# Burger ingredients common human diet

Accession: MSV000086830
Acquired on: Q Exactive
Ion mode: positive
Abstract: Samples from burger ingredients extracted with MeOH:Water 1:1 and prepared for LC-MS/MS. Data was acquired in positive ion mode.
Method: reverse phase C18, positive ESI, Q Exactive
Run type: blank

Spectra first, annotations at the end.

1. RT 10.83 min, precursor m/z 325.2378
325.238 ... 234 = precursor, 307.227 ... 749 = C19H31O3+, 289.217 ... 269 = C19H29O2+, 279.232 ... 374 = C18H31O2+, 135.117 ... 222 = C10H15+
121.101 ... 242, 111.044 ... 999 = C6H7O2+, 109.101 ... 194 = C8H13+, 95.086 ... 396 = C7H11+, 81.070 ... 287 = C6H9+
2. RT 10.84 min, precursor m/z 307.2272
307.227 ... 556 = precursor, 121.101 ... 214, 111.044 ... 999 = C6H7O2+, 109.101 ... 247 = C8H13+, 107.086 ... 165 = C8H11+
95.086 ... 363 = C7H11+, 93.070 ... 175 = C7H9+, 83.049 ... 272 = C5H7O+, 81.070 ... 323 = C6H9+, 67.055 ... 252 = C5H7+
3. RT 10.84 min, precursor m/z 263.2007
263.201 ... 999 = precursor, 245.228 ... 258, 135.117 ... 438 = C10H15+, 121.101 ... 756, 107.086 ... 469 = C8H11+
95.086 ... 420 = C7H11+, 93.070 ... 742 = C7H9+, 81.070 ... 428 = C6H9+, 79.055 ... 250 = C6H7+, 67.055 ... 330 = C5H7+
4. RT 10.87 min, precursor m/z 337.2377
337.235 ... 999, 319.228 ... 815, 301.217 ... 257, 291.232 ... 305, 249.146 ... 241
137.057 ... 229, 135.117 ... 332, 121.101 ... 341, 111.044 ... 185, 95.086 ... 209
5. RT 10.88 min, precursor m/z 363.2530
363.252 ... 999 = precursor, 345.243 ... 671 = C22H33O3+, 335.257 ... 176, 321.243 ... 80 = C20H33O3+, 317.249 ... 165 = C21H33O2+
303.231 ... 288, 111.044 ... 95 = C6H7O2+, 109.101 ... 78 = C8H13+, 95.086 ... 190 = C7H11+, 81.070 ... 103 = C6H9+
6. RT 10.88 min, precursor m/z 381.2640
363.252 ... 136, 345.243 ... 999 = C22H33O3+, 335.259 ... 126 = C21H35O3+, 321.243 ... 263 = C20H33O3+, 317.248 ... 126 = C21H33O2+
303.232 ... 587 = C20H31O2+, 261.221 ... 245 = C18H29O+, 95.086 ... 153 = C7H11+, 95.049 ... 360 = C6H7O+, 81.070 ... 107 = C6H9+
7. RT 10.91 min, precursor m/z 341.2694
323.258 ... 479 = C20H35O3+, 305.248 ... 483 = C20H33O2+, 277.253 ... 360 = C19H33O+, 215.164 ... 333 = C12H23O3+, 163.148 ... 296 = C12H19+
135.117 ... 277 = C10H15+, 121.102 ... 300, 109.101 ... 504 = C8H13+, 95.086 ... 999 = C7H11+, 81.070 ... 643 = C6H9+
8. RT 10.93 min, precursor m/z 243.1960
225.185 ... 235 = C14H25O2+, 197.190 ... 999 = C13H25O+, 189.164 ... 157 = C14H21+, 109.101 ... 398 = C8H13+, 97.101 ... 193 = C7H13+
95.086 ... 575 = C7H11+, 83.086 ... 204 = C6H11+, 81.070 ... 358 = C6H9+, 71.050 ... 161 = C4H7O+, 69.070 ... 128 = C5H9+
9. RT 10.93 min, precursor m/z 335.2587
335.259 ... 999 = precursor, 317.248 ... 307 = C21H33O2+, 121.102 ... 249, 109.102 ... 222 = C8H13+, 107.086 ... 140 = C8H11+
95.086 ... 417 = C7H11+, 93.070 ... 166 = C7H9+, 83.086 ... 146 = C6H11+, 81.070 ... 388 = C6H9+, 67.055 ... 191 = C5H7+
10. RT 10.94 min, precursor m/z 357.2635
339.253 ... 186 = C20H35O4+, 321.243 ... 999 = C20H33O3+, 303.232 ... 224 = C20H31O2+, 293.248 ... 83 = C19H33O2+, 125.060 ... 102 = C7H9O2+
113.060 ... 81 = C6H9O2+, 97.065 ... 79 = C6H9O+, 95.086 ... 92 = C7H11+, 81.070 ... 92 = C6H9+, 59.061 ... 79
11. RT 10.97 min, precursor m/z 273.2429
219.211 ... 619 = C16H27+, 177.164 ... 999 = C13H21+, 135.117 ... 728 = C10H15+, 121.101 ... 879, 97.101 ... 673 = C7H13+
95.086 ... 805 = C7H11+, 83.086 ... 759 = C6H11+, 81.070 ... 818 = C6H9+, 69.070 ... 778 = C5H9+, 57.070 ... 563 = C4H9+
12. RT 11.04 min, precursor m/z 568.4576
568.454 ... 239 = precursor, 368.353 ... 999 = C23H46NO2+, 311.294 ... 495 = C20H39O2+, 123.117 ... 480 = C9H15+, 105.070 ... 130 = C8H9+
102.091 ... 345 = C5H12NO+, 95.086 ... 49 = C7H11+, 84.081 ... 63 = C5H10N+, 81.070 ... 218 = C6H9+
13. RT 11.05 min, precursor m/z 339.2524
339.252 ... 305 = precursor, 321.243 ... 853 = C20H33O3+, 303.232 ... 336 = C20H31O2+, 293.248 ... 378 = C19H33O2+, 251.198 ... 243
121.101 ... 259, 111.044 ... 999 = C6H7O2+, 109.101 ... 240 = C8H13+, 95.086 ... 461 = C7H11+, 81.070 ... 356 = C6H9+
14. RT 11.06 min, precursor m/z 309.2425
309.243 ... 999 = precursor, 281.247 ... 604 = C18H33O2+, 149.133 ... 150 = C11H17+, 109.101 ... 386 = C8H13+, 95.086 ... 605 = C7H11+
83.086 ... 190 = C6H11+, 81.070 ... 469 = C6H9+, 69.070 ... 162 = C5H9+, 67.055 ... 160 = C5H7+, 57.034 ... 172 = C3H5O+
15. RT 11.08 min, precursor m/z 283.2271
283.227 ... 999 = precursor, 265.216 ... 304 = C17H29O2+, 223.206 ... 366, 135.117 ... 270 = C10H15+, 109.101 ... 459 = C8H13+
95.086 ... 705 = C7H11+, 83.086 ... 275 = C6H11+, 81.070 ... 455 = C6H9+, 67.055 ... 259 = C5H7+, 57.070 ... 372 = C4H9+
16. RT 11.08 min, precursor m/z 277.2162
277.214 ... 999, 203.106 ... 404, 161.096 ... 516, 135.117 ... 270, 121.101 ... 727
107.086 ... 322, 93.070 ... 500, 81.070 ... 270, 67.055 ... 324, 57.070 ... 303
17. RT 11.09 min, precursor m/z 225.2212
109.101 ... 614 = C8H13+, 95.086 ... 999 = C7H11+, 85.065 ... 338 = C5H9O+, 83.086 ... 423 = C6H11+, 81.070 ... 650 = C6H9+
71.086 ... 435 = C5H11+, 69.070 ... 700 = C5H9+, 67.055 ... 347 = C5H7+, 57.070 ... 438 = C4H9+, 55.055 ... 393 = C4H7+
18. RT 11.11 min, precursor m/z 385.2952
367.285 ... 120 = C22H39O4+, 349.274 ... 999 = C22H37O3+, 331.263 ... 403 = C22H35O2+, 135.117 ... 74 = C10H15+, 133.065 ... 116 = C9H9O+
121.101 ... 105, 109.101 ... 122 = C8H13+, 95.086 ... 177 = C7H11+, 81.070 ... 138 = C6H9+, 67.055 ... 74 = C5H7+
19. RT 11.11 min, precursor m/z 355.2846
337.274 ... 739 = C21H37O3+, 319.263 ... 476 = C21H35O2+, 291.268 ... 540 = C20H35O+, 273.258 ... 395 = C20H33+, 123.117 ... 328 = C9H15+
121.101 ... 362, 109.101 ... 999 = C8H13+, 95.086 ... 958 = C7H11+, 83.086 ... 386 = C6H11+, 81.070 ... 630 = C6H9+
20. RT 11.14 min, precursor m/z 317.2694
239.237 ... 613 = C16H31O+, 221.227 ... 323 = C16H29+, 123.117 ... 335 = C9H15+, 109.101 ... 504 = C8H13+, 97.101 ... 335 = C7H13+
95.086 ... 999 = C7H11+, 83.086 ... 522 = C6H11+, 81.070 ... 601 = C6H9+, 69.070 ... 244 = C5H9+, 67.055 ... 258 = C5H7+

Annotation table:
1 (325.2378): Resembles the [M+H-H2O]+ spectrum of FA 18:1;O2 (m/z 297.2424); the precursor differs by +CO. Ion formula C19H33O4+. The link is tentative.
2 (307.2272): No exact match. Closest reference: FA 18:2 ([M+H-H2O]+ 263.2369), shifted by +43.9898 (+CO2). That gives C19H31O3+. Treat the relationship as a lead only. Possibly an in-source product of 1.
3 (263.2007): Composition C17H27O2+; not identified further. May be an in-source fragment.
4 (337.2377): No confident match or formula.
5 (363.2530): Composition C22H35O4+; not identified further. (p = 0.95).
Possible structures for C22H34O4 [M+H]+ (probability): 0.09 CC1C=C(CCCCCCCCCCCCC2=CC(C)OC2=O)C(=O)O1; 0.07 CC=CC=CCCCCCCCCCCC(=O)C1=C(O)CCC(O)C1=O; 0.84 something else
6 (381.2640): Composition C22H37O5+; not identified further. (p = 0.98)
7 (341.2694): Composition C20H37O4+; not identified further.
8 (243.1960): Ion C14H27O3+, likely [M+H]+ of C14H26O3; structure open. (p = 0.87).
Possible structures for C14H26O3 [M+H]+ (probability): 0.11 13-keto myristic acid, CC(=O)CCCCCCCCCCCC(=O)O; 0.89 something else
9 (335.2587): Composition C21H35O3+; not identified further. (p = 1.00) Possibly an in-source product of 5.
10 (357.2635): Ion C20H37O5+, likely [M+H]+ of C20H36O5; structure open.
11 (273.2429): Ion C16H33O3+, likely [M+H]+ of C16H32O3; structure open. Class: Fatty Acyls.
Possible structures for C16H32O3 [M+H]+ (probability): 0.15 16-hydroxypalmitic acid, O=C(O)CCCCCCCCCCCCCCCO; 0.85 something else
12 (568.4576): Composition C33H62NO6+; not identified further.
13 (339.2524): Tentative composition C20H35O4+.
14 (309.2425): Composition C19H33O3+; not identified further. (p = 0.99)
15 (283.2271): Level 3: related to FA 16:1, with +CO (+27.9949 Da). Ion C17H31O3+, neutral C17H30O3. The link is tentative.
16 (277.2162): Unknown.
17 (225.2212): Composition C15H29O+; not identified further.
Possible structures (probability): 0.08 pentadec-2-en-4-one, CC=CC(=O)CCCCCCCCCCC as [M+H]+; 0.04 2-hydroxypentadecan-4-one, CCCCCCCCCCCC(=O)CC(C)O as [M+H-H2O]+; 0.03 1-hydroxypentadecan-4-one, CCCCCCCCCCCC(=O)CCCO as [M+H-H2O]+; 0.03 pentadec-3-en-2-one, CCCCCCCCCCCC=CC(C)=O as [M+H]+; 0.82 something else
18 (385.2952): Composition C22H41O5+; not identified further. (p = 1.00)
19 (355.2846): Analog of FA 20:2; mass difference +46.0055, +CH2O2. So [M+H]+ of C21H38O4. The link is tentative.
20 (317.2694): Ion C18H37O4+, likely [M+H]+ of C18H36O4; structure open. Class: Fatty Acyls. (p = 0.99).
Possible structures for C18H36O4 [M+H]+ (probability): 0.15 2,4-dihydroxyhexadecyl acetate, CCCCCCCCCCCCC(O)CC(O)COC(C)=O; 0.85 something else
